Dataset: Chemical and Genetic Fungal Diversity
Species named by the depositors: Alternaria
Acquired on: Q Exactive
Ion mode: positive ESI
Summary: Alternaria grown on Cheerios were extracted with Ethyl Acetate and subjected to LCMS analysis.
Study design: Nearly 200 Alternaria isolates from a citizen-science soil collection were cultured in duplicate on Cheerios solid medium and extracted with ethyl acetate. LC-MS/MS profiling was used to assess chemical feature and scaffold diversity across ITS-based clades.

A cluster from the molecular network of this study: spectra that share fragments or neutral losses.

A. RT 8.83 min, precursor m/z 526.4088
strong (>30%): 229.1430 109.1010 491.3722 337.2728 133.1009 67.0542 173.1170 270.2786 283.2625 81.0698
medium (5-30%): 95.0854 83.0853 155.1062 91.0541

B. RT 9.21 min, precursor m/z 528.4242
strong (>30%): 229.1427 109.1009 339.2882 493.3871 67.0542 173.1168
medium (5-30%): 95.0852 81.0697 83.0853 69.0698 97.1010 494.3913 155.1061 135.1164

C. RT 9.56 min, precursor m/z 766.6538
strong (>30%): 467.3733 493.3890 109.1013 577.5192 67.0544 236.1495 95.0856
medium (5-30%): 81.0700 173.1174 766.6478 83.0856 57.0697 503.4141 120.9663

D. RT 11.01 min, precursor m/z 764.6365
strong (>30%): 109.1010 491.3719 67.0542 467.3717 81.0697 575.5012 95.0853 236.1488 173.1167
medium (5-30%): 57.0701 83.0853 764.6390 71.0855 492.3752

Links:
C = D +H2 (2.0173)
D = A +C16H30O (238.2278)
C = B +C16H30O (238.2296)

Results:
D: DGTS or DGTA betaine lipid; DGTS 36:2; C46H85NO7; [M+H]+.
C: Lipid: DGTS 36:1 (C46H87NO7, [M+H]+).
A: The ion is C30H56NO6+.
B: The ion is C30H58NO6+.
